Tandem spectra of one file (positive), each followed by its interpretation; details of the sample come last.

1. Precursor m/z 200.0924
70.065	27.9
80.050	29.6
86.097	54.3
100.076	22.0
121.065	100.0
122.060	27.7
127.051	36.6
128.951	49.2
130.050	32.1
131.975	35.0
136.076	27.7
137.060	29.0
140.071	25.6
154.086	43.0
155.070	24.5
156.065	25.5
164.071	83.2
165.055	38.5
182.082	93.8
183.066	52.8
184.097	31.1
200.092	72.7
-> The ion is C9H14NO4+. Retention 0.5 min.
Fragment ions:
- 200.092 precursor
- 183.066 C9H11O4+ (loss of NH3)
- 182.082 C9H12NO3+ (loss of H2O)
- 165.055 C9H9O3+ (loss of H2O + NH3)
- 164.071 C9H10NO2+ (loss of 2 H2O)
- 156.065 C7H10NO3+ (loss of C2H4O)
- 155.070 C8H11O3+ (loss of CH3NO)
- 154.086 C8H12NO2+ (loss of CH2O2)
- 140.071 C7H10NO2+ (loss of C2H4O2)
- 137.060 C8H9O2+ (loss of CH5NO2)
- 136.076 C8H10NO+ (loss of CH2O2 + H2O)
- 130.050 C5H8NO3+ (loss of C4H6O)
- 122.060 C7H8NO+ (loss of C2H6O3)
- 121.065 C8H9O+ (loss of CH5NO3)
- 100.076 C5H10NO+
- 86.097 C5H12N+
- 80.050 C5H6N+
- 70.065 C4H8N+

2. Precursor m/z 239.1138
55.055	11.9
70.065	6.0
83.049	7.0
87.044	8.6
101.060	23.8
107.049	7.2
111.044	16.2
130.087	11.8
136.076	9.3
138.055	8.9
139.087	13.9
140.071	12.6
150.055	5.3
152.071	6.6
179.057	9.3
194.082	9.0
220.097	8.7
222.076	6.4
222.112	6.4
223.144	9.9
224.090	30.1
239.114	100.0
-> Formula only (level 4): C10H14N4O3, [M+H]+. Retention 0.4 min.
Fragment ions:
- 239.114 precursor
- 224.090 C9H12N4O3+•
- 179.057 C7H7N4O2+ (loss of C3H8O)
- 152.071 C8H10NO2+ (loss of C2H5N3O)
- 150.055 C8H8NO2+ (loss of C2H7N3O)
- 140.071 C7H10NO2+ (loss of C3H5N3O)
- 139.087 C7H11N2O+
- 138.055 C7H8NO2+
- 136.076 C8H10NO+
- 130.087 C6H12NO2+
- 111.044 C6H7O2+
- 107.049 C7H7O+
- 101.060 C5H9O2+
- 87.044 C4H7O2+
- 83.049 C5H7O+
- 70.065 C4H8N+
- 55.055 C4H7+

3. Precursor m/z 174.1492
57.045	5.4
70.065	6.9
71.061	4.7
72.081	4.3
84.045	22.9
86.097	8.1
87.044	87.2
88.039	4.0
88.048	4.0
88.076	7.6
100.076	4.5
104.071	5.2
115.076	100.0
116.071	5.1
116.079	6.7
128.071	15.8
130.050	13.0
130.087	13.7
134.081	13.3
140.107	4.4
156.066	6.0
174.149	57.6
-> The ion is C9H20NO2+. Retention 0.4 min.
Chance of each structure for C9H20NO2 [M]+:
- 0.08 Butyrylcholine, CCCC(=O)OCC[N+](C)(C)C
- 0.04 [(2R)-2-hydroxy-4-oxohexyl]-trimethylazanium, CCC(=O)CC(O)C[N+](C)(C)C
- 0.88 not listed
Fragment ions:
- 174.149 precursor
- 140.107 C8H14NO+ (loss of CH6O)
- 130.087 C6H12NO2+ (loss of C3H8)
- 116.071 C5H10NO2+ (loss of C4H10)
- 115.076 C6H11O2+ (loss of C3H9N)
- 104.071 C4H10NO2+ (loss of C5H10)
- 100.076 C5H10NO+ (loss of C4H10O)
- 88.076 C4H10NO+ (loss of C5H10O)
- 88.039 C3H6NO2+ (loss of C6H14)
- 87.044 C4H7O2+ (loss of C5H13N)
- 86.097 C5H12N+ (loss of C4H8O2)
- 84.045 C4H6NO+ (loss of C5H14O)
- 72.081 C4H10N+
- 70.065 C4H8N+

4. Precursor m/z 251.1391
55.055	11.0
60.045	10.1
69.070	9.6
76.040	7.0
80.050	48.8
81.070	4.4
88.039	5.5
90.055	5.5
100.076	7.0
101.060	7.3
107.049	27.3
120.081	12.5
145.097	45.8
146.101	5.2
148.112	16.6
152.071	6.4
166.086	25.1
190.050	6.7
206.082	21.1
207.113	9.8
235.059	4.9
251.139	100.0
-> The ion is C13H19N2O3+. Retention 0.8 min.
Fragment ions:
- 251.139 precursor
- 207.113 C11H15N2O2+ (loss of C2H4O)
- 206.082 C11H12NO3+ (loss of C2H7N)
- 166.086 C9H12NO2+ (loss of C4H7NO)
- 152.071 C8H10NO2+ (loss of C5H9NO)
- 148.112 C10H14N+
- 145.097 C6H13N2O2+
- 120.081 C8H10N+
- 107.049 C7H7O+
- 101.060 C5H9O2+
- 100.076 C5H10NO+
- 90.055 C3H8NO2+
- 88.039 C3H6NO2+
- 81.070 C6H9+
- 80.050 C5H6N+
- 76.040 C2H6NO2+
- 69.070 C5H9+
- 60.045 C2H6NO+
- 55.055 C4H7+

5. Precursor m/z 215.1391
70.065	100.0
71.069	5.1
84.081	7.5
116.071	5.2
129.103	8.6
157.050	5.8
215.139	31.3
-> Ion C10H19N2O3+, likely [M+H]+ of C10H18N2O3; structure open. Class: Carboxylic acids and derivatives. Retention 0.4 min.
Chance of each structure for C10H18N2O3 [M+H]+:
- 0.16 H-Pro-Val-OH, CC(C)C(NC(=O)C1CCCN1)C(=O)O
- 0.84 not listed
Fragment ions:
- 215.139 precursor
- 129.103 C6H13N2O+ (loss of C4H6O2)
- 116.071 C5H10NO2+ (loss of C5H9NO)
- 84.081 C5H10N+
- 70.065 C4H8N+

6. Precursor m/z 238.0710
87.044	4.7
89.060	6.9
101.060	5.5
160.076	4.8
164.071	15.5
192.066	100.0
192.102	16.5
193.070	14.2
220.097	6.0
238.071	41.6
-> Ion C11H12NO5+, likely [M+H]+ of C11H11NO5; structure open. Retention 0.7 min.
Fragment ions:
- 238.071 precursor
- 192.066 C10H10NO3+ (loss of CH2O2)
- 164.071 C9H10NO2+ (loss of C2H2O3)
- 160.076 C10H10NO+ (loss of CH2O4)
- 101.060 C5H9O2+
- 87.044 C4H7O2+

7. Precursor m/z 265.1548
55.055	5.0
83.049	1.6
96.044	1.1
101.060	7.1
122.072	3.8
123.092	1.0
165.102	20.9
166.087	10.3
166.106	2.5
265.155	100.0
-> The ion is C14H21N2O3+. Retention 0.7 min.
Fragment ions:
- 265.155 precursor
- 166.087 C9H12NO2+ (loss of C5H9NO)
- 165.102 C9H13N2O+
- 123.092 C7H11N2+
- 101.060 C5H9O2+
- 96.044 C5H6NO+
- 83.049 C5H7O+
- 55.055 C4H7+

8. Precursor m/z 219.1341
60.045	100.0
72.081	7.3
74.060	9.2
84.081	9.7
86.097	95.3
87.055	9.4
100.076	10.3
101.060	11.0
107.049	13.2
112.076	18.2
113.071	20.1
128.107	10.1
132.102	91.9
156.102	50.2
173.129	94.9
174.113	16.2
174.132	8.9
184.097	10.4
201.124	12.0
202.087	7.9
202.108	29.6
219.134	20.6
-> Ion C9H19N2O4+, likely [M+H]+ of C9H18N2O4; structure open. Class: Carboxylic acids and derivatives. Retention 0.5 min.
Chance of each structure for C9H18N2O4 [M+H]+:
- 0.06 Ser-Ile, CCC(C)C(NC(=O)C(N)CO)C(=O)O
- 0.05 Serylleucine, CC(C)CC(NC(=O)C(N)CO)C(=O)O
- 0.89 not listed
Fragment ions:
- 219.134 precursor
- 202.108 C9H16NO4+ (loss of NH3)
- 201.124 C9H17N2O3+ (loss of H2O)
- 184.097 C9H14NO3+ (loss of H2O + NH3)
- 174.113 C8H16NO3+ (loss of CH3NO)
- 173.129 C8H17N2O2+ (loss of CH2O2)
- 156.102 C8H14NO2+ (loss of CH5NO2)
- 132.102 C6H14NO2+ (loss of C3H5NO2)
- 128.107 C7H14NO+ (loss of C2H5NO3)
- 113.071 C5H9N2O+
- 112.076 C6H10NO+
- 107.049 C7H7O+
- 101.060 C5H9O2+
- 100.076 C5H10NO+
- 87.055 C3H7N2O+
- 86.097 C5H12N+
- 84.081 C5H10N+
- 74.060 C3H8NO+
- 72.081 C4H10N+
- 60.045 C2H6NO+

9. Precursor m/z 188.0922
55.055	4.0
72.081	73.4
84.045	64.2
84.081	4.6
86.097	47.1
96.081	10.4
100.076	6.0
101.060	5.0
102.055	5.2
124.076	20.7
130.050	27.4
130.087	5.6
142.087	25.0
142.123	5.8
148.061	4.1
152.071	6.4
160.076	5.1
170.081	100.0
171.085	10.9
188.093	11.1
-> The ion is C8H14NO4+. Class: Carboxylic acids and derivatives. Retention 0.4 min.
Fragment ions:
- 188.093 precursor
- 170.081 C8H12NO3+ (loss of H2O)
- 152.071 C8H10NO2+ (loss of 2 H2O)
- 148.061 C5H10NO4+ (loss of C3H4)
- 142.087 C7H12NO2+ (loss of CH2O2)
- 130.087 C6H12NO2+ (loss of C2H2O2)
- 130.050 C5H8NO3+ (loss of C3H6O)
- 124.076 C7H10NO+ (loss of CH2O2 + H2O)
- 102.055 C4H8NO2+ (loss of C4H6O2)
- 101.060 C5H9O2+ (loss of C3H5NO2)
- 100.076 C5H10NO+ (loss of C3H4O3)
- 96.081 C6H10N+ (loss of C2H4O4)
- 86.097 C5H12N+
- 84.081 C5H10N+
- 84.045 C4H6NO+
- 72.081 C4H10N+
- 55.055 C4H7+

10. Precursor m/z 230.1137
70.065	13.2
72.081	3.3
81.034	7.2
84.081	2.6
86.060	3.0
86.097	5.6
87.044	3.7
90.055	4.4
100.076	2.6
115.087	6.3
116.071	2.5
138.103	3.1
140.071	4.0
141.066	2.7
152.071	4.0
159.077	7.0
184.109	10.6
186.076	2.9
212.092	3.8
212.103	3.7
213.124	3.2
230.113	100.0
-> The ion is C9H16N3O4+. Retention 0.4 min.
Fragment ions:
- 230.113 precursor
- 212.103 C9H14N3O3+ (loss of H2O)
- 186.076 C8H12NO4+ (loss of CH4N2)
- 184.109 C8H14N3O2+ (loss of CH2O2)
- 159.077 C6H11N2O3+ (loss of C3H5NO)
- 152.071 C8H10NO2+ (loss of CH6N2O2)
- 141.066 C6H9N2O2+ (loss of C3H7NO2)
- 140.071 C7H10NO2+ (loss of C2H6N2O2)
- 138.103 C7H12N3+ (loss of C2H4O4)
- 116.071 C5H10NO2+
- 115.087 C5H11N2O+
- 100.076 C5H10NO+
- 90.055 C3H8NO2+
- 87.044 C4H7O2+
- 86.097 C5H12N+
- 86.060 C4H8NO+
- 84.081 C5H10N+
- 81.034 C5H5O+
- 72.081 C4H10N+
- 70.065 C4H8N+

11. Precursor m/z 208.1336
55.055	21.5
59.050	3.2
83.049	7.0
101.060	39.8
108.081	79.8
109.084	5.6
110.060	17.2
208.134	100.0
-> The ion is C12H18NO2+. Retention 0.5 min.
Fragment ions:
- 208.134 precursor
- 110.060 C6H8NO+ (loss of C6H10O)
- 108.081 C7H10N+
- 101.060 C5H9O2+
- 83.049 C5H7O+
- 59.050 C3H7O+
- 55.055 C4H7+

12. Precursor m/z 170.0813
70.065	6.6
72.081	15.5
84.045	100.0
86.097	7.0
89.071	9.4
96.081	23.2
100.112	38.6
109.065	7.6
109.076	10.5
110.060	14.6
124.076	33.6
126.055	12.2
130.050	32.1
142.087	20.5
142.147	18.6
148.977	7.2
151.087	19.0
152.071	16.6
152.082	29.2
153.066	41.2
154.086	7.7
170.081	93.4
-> The ion is C8H12NO3+. Retention 0.4 min.
Fragment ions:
- 170.081 precursor
- 152.071 C8H10NO2+ (loss of H2O)
- 142.087 C7H12NO2+ (loss of CO)
- 130.050 C5H8NO3+ (loss of C3H4)
- 126.055 C6H8NO2+ (loss of C2H4O)
- 124.076 C7H10NO+ (loss of CH2O2)
- 110.060 C6H8NO+ (loss of C2H4O2)
- 109.065 C7H9O+ (loss of CH3NO2)
- 96.081 C6H10N+ (loss of C2H2O3)
- 86.097 C5H12N+ (loss of C3O3)
- 84.045 C4H6NO+ (loss of C4H6O2)
- 72.081 C4H10N+ (loss of C4H2O3)
- 70.065 C4H8N+

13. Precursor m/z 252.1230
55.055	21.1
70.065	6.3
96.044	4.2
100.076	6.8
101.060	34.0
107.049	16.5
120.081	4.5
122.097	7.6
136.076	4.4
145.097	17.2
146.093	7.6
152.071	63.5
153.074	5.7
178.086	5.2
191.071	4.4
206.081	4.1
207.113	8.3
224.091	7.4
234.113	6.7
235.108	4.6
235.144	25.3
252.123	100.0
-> The ion is C13H18NO4+. Retention 0.6 min.
Fragment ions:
- 252.123 precursor
- 234.113 C13H16NO3+ (loss of H2O)
- 206.081 C11H12NO3+ (loss of C2H6O)
- 191.071 C11H11O3+ (loss of C2H7NO)
- 178.086 C10H12NO2+ (loss of C3H6O2)
- 152.071 C8H10NO2+
- 136.076 C8H10NO+
- 122.097 C8H12N+
- 120.081 C8H10N+
- 107.049 C7H7O+
- 101.060 C5H9O2+
- 100.076 C5H10NO+
- 96.044 C5H6NO+
- 70.065 C4H8N+
- 55.055 C4H7+

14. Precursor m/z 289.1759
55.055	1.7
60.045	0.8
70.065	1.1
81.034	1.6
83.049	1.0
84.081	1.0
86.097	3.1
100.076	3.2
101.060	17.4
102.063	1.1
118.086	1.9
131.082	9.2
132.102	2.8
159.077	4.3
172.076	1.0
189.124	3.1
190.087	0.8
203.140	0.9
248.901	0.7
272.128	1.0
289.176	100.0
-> The ion is C13H25N2O5+. Retention 0.8 min.
Fragment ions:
- 289.176 precursor
- 203.140 C9H19N2O3+ (loss of C4H6O2)
- 190.087 C11H12NO2+ (loss of C2H13NO3)
- 189.124 C8H17N2O3+
- 172.076 C11H10NO+
- 159.077 C6H11N2O3+
- 132.102 C6H14NO2+
- 131.082 C5H11N2O2+
- 118.086 C5H12NO2+
- 101.060 C5H9O2+
- 100.076 C5H10NO+
- 86.097 C5H12N+
- 84.081 C5H10N+
- 83.049 C5H7O+
- 81.034 C5H5O+
- 70.065 C4H8N+
- 60.045 C2H6NO+
- 55.055 C4H7+

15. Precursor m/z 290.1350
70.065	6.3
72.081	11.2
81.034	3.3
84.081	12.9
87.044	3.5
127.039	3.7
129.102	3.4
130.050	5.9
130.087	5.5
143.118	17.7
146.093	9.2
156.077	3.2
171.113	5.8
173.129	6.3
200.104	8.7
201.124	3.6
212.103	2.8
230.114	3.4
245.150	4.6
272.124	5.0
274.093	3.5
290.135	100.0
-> Ion C11H20N3O6+, likely [M+H]+ of C11H19N3O6; structure open. Retention 0.3 min.
Fragment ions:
- 290.135 precursor
- 272.124 C11H18N3O5+ (loss of H2O)
- 230.114 C9H16N3O4+ (loss of C2H4O2)
- 212.103 C9H14N3O3+ (loss of C2H6O3)
- 201.124 C9H17N2O3+ (loss of C2H3NO3)
- 200.104 C8H14N3O3+ (loss of C3H6O3)
- 173.129 C8H17N2O2+
- 171.113 C8H15N2O2+
- 156.077 C6H10N3O2+
- 146.093 C5H12N3O2+
- 143.118 C7H15N2O+
- 130.087 C6H12NO2+
- 130.050 C5H8NO3+
- 129.102 C6H13N2O+
- 127.039 C6H7O3+
- 87.044 C4H7O2+
- 84.081 C5H10N+
- 81.034 C5H5O+
- 72.081 C4H10N+
- 70.065 C4H8N+

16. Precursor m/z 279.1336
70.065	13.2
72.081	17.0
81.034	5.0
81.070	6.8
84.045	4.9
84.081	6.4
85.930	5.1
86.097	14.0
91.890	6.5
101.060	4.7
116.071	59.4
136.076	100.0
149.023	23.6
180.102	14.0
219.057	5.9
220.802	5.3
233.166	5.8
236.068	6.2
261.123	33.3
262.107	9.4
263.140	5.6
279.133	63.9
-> Ion C14H19N2O4+, likely [M+H]+ of C14H18N2O4; structure open. Class: Carboxylic acids and derivatives. Retention 0.7 min.
Chance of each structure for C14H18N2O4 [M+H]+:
- 0.30 tyrosyl-proline, NC(Cc1ccc(O)cc1)C(=O)N1CCCC1C(=O)O
- 0.70 not listed
Fragment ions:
- 279.133 precursor
- 262.107 C14H16NO4+ (loss of NH3)
- 261.123 C14H17N2O3+ (loss of H2O)
- 180.102 C10H14NO2+ (loss of C4H5NO2)
- 149.023 C8H5O3+
- 136.076 C8H10NO+
- 116.071 C5H10NO2+
- 101.060 C5H9O2+
- 86.097 C5H12N+
- 84.081 C5H10N+
- 84.045 C4H6NO+
- 81.070 C6H9+
- 81.034 C5H5O+
- 72.081 C4H10N+
- 70.065 C4H8N+

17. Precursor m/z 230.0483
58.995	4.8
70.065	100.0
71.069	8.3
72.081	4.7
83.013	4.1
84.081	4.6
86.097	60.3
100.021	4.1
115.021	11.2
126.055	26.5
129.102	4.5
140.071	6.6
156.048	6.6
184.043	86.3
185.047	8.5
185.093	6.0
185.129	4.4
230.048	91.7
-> Ion C9H12NO4S+, likely [M+H]+ of C9H11NO4S; structure open. Class: Carboxylic acids and derivatives. Retention 0.6 min.
Chance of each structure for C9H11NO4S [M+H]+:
- 0.07 CC1=C(C)C(=O)N(C(CS)C(=O)O)C1=O (in silico)
- 0.05 CC1=C(O)C(=O)C2(C)SCC(C(=O)O)N12
- 0.88 not listed
Fragment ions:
- 230.048 precursor
- 184.043 C8H10NO2S+ (loss of CH2O2)
- 156.048 C7H10NOS+ (loss of C2H2O3)
- 140.071 C7H10NO2+ (loss of C2H2O2S)
- 126.055 C6H8NO2+
- 115.021 C5H7OS+
- 100.021 C4H6NS+
- 84.081 C5H10N+
- 83.013 C4H3O2+
- 70.065 C4H8N+
- 58.995 C2H3S+

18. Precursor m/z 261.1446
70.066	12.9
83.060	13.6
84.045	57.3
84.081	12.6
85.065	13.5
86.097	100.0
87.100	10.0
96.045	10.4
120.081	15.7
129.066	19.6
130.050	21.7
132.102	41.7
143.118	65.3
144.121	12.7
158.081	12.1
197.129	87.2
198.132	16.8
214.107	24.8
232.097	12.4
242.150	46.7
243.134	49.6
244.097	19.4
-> Ion C11H21N2O5+, likely [M+H]+ of C11H20N2O5; structure open. Class: Carboxylic acids and derivatives. Retention 0.6 min.
Chance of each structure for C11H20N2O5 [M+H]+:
- 0.18 Glu-Leu, CC(C)CC(NC(=O)C(N)CCC(=O)O)C(=O)O
- 0.10 glutamylisoleucine, CCC(C)C(NC(=O)C(N)CCC(=O)O)C(=O)O
- 0.72 not listed
Fragment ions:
- 243.134 C11H19N2O4+ (loss of H2O)
- 214.107 C10H16NO4+ (loss of CH5NO)
- 197.129 C10H17N2O2+ (loss of CH2O2 + H2O)
- 158.081 C7H12NO3+
- 143.118 C7H15N2O+
- 132.102 C6H14NO2+
- 130.050 C5H8NO3+
- 129.066 C5H9N2O2+
- 120.081 C8H10N+
- 96.045 C5H6NO+
- 86.097 C5H12N+
- 85.065 C5H9O+
- 84.081 C5H10N+
- 84.045 C4H6NO+
- 83.060 C4H7N2+
- 70.066 C4H8N+

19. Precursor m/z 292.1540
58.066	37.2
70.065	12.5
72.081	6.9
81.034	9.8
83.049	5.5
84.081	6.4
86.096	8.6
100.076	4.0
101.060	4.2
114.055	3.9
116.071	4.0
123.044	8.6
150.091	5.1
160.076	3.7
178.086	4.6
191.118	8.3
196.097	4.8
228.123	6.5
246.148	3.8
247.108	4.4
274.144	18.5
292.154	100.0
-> Best ion formula, uncertain: C16H22NO4+. Retention 0.6 min.
Fragment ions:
- 292.154 precursor
- 274.144 C16H20NO3+ (loss of H2O)
- 246.148 C15H20NO2+ (loss of CH2O2)
- 228.123 C11H18NO4+ (loss of C5H4)
- 196.097 C10H14NO3+ (loss of C6H8O)
- 178.086 C10H12NO2+
- 160.076 C10H10NO+
- 150.091 C9H12NO+
- 123.044 C7H7O2+
- 116.071 C5H10NO2+
- 114.055 C5H8NO2+
- 101.060 C5H9O2+
- 100.076 C5H10NO+
- 86.096 C5H12N+
- 84.081 C5H10N+
- 83.049 C5H7O+
- 81.034 C5H5O+
- 72.081 C4H10N+
- 70.065 C4H8N+
- 58.066 C3H8N+

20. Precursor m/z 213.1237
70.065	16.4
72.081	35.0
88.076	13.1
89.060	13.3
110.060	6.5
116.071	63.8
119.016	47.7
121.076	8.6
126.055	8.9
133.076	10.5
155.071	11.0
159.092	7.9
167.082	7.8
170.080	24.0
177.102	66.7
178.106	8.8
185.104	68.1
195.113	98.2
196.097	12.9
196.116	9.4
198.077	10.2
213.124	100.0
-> Ion C10H17N2O3+, likely [M+H]+ of C10H16N2O3; structure open. Retention 0.5 min.
Chance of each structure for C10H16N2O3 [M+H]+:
- 0.16 OCCc1cnc(CCO)c(CCO)n1 (in silico)
- 0.84 not listed
Fragment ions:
- 213.124 precursor
- 196.097 C10H14NO3+ (loss of NH3)
- 195.113 C10H15N2O2+ (loss of H2O)
- 177.102 C10H13N2O+ (loss of 2 H2O)
- 167.082 C8H11N2O2+ (loss of C2H6O)
- 159.092 C10H11N2+ (loss of 3 H2O)
- 155.071 C8H11O3+ (loss of C2H6N2)
- 133.076 C8H9N2+ (loss of C2H8O3)
- 126.055 C6H8NO2+ (loss of C4H9NO)
- 121.076 C7H9N2+ (loss of C3H8O3)
- 116.071 C5H10NO2+ (loss of C5H7NO)
- 110.060 C6H8NO+
- 89.060 C4H9O2+
- 88.076 C4H10NO+
- 72.081 C4H10N+
- 70.065 C4H8N+

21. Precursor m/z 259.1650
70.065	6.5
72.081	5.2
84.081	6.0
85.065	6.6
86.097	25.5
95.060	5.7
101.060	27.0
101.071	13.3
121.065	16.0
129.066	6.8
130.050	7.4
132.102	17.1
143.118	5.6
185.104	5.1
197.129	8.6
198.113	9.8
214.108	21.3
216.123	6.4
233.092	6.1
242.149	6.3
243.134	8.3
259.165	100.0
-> The ion is C12H23N2O4+. Class: Carboxylic acids and derivatives. Retention 0.7 min.
Fragment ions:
- 259.165 precursor
- 243.134 C11H19N2O4+ (loss of CH4)
- 216.123 C10H18NO4+ (loss of C2H5N)
- 214.108 C10H16NO4+ (loss of C2H7N)
- 198.113 C10H16NO3+ (loss of C2H7NO)
- 197.129 C10H17N2O2+ (loss of C2H6O2)
- 143.118 C7H15N2O+
- 132.102 C6H14NO2+
- 130.050 C5H8NO3+
- 129.066 C5H9N2O2+
- 121.065 C8H9O+
- 101.071 C4H9N2O+
- 101.060 C5H9O2+
- 95.060 C5H7N2+
- 86.097 C5H12N+
- 85.065 C5H9O+
- 84.081 C5H10N+
- 72.081 C4H10N+
- 70.065 C4H8N+

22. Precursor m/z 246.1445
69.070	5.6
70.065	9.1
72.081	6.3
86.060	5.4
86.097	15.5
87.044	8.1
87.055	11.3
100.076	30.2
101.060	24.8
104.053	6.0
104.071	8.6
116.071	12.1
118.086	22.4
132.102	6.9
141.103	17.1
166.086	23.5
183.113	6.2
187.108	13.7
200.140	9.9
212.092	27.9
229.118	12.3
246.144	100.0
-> Ion C10H20N3O4+, likely [M+H]+ of C10H19N3O4; structure open. Class: Carboxylic acids and derivatives. Retention 0.5 min.
Chance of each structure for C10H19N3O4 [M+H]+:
- 0.06 Asparaginyl-Isoleucine, CCC(C)C(NC(=O)C(N)CC(N)=O)C(=O)O
- 0.05 Asn-Leu, CC(C)CC(NC(=O)C(N)CC(N)=O)C(=O)O
- 0.89 not listed
Fragment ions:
- 246.144 precursor
- 229.118 C10H17N2O4+ (loss of NH3)
- 200.140 C9H18N3O2+ (loss of CH2O2)
- 187.108 C8H15N2O3+ (loss of C2H5NO)
- 183.113 C9H15N2O2+ (loss of CH5NO2)
- 166.086 C9H12NO2+ (loss of CH8N2O2)
- 141.103 C7H13N2O+
- 132.102 C6H14NO2+
- 118.086 C5H12NO2+
- 116.071 C5H10NO2+
- 104.071 C4H10NO2+
- 101.060 C5H9O2+
- 100.076 C5H10NO+
- 87.055 C3H7N2O+
- 87.044 C4H7O2+
- 86.097 C5H12N+
- 86.060 C4H8NO+
- 72.081 C4H10N+
- 70.065 C4H8N+
- 69.070 C5H9+

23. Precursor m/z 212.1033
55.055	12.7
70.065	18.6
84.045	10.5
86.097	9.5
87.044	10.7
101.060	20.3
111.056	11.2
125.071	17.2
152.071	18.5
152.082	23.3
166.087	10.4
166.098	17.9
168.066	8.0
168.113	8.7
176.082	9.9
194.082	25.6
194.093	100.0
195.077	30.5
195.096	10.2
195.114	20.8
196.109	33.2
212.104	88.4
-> The ion is C9H14N3O3+. Retention 0.4 min.
Fragment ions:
- 212.104 precursor
- 195.077 C9H11N2O3+ (loss of NH3)
- 194.093 C9H12N3O2+ (loss of H2O)
- 176.082 C9H10N3O+ (loss of 2 H2O)
- 168.113 C8H14N3O+ (loss of CO2)
- 168.066 C8H10NO3+ (loss of CH4N2)
- 166.098 C8H12N3O+ (loss of CH2O2)
- 152.082 C7H10N3O+ (loss of C2H4O2)
- 152.071 C8H10NO2+ (loss of CH4N2O)
- 125.071 C6H9N2O+ (loss of C3H5NO2)
- 111.056 C5H7N2O+
- 101.060 C5H9O2+
- 87.044 C4H7O2+
- 86.097 C5H12N+
- 84.045 C4H6NO+
- 70.065 C4H8N+
- 55.055 C4H7+

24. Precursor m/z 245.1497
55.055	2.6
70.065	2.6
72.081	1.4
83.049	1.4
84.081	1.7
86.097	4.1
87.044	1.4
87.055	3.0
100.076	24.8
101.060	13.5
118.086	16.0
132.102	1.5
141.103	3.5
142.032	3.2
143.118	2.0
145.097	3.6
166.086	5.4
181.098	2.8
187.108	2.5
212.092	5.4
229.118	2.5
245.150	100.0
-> The ion is C11H21N2O4+. Class: Carboxylic acids and derivatives. Retention 0.5 min.
Fragment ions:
- 245.150 precursor
- 229.118 C10H17N2O4+ (loss of CH4)
- 187.108 C8H15N2O3+ (loss of C3H6O)
- 181.098 C9H13N2O2+ (loss of C2H8O2)
- 166.086 C9H12NO2+ (loss of C2H9NO2)
- 145.097 C6H13N2O2+
- 143.118 C7H15N2O+
- 141.103 C7H13N2O+
- 132.102 C6H14NO2+
- 118.086 C5H12NO2+
- 101.060 C5H9O2+
- 100.076 C5H10NO+
- 87.055 C3H7N2O+
- 87.044 C4H7O2+
- 86.097 C5H12N+
- 84.081 C5H10N+
- 83.049 C5H7O+
- 72.081 C4H10N+
- 70.065 C4H8N+
- 55.055 C4H7+

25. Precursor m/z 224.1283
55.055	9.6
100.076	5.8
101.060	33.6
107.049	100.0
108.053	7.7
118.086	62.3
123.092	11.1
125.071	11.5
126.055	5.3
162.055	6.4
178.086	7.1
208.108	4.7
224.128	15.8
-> The ion is C12H18NO3+. Retention 0.6 min.
Fragment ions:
- 224.128 precursor
- 178.086 C10H12NO2+ (loss of C2H6O)
- 162.055 C9H8NO2+ (loss of C3H10O)
- 126.055 C6H8NO2+ (loss of C6H10O)
- 118.086 C5H12NO2+
- 107.049 C7H7O+
- 101.060 C5H9O2+
- 100.076 C5H10NO+
- 55.055 C4H7+
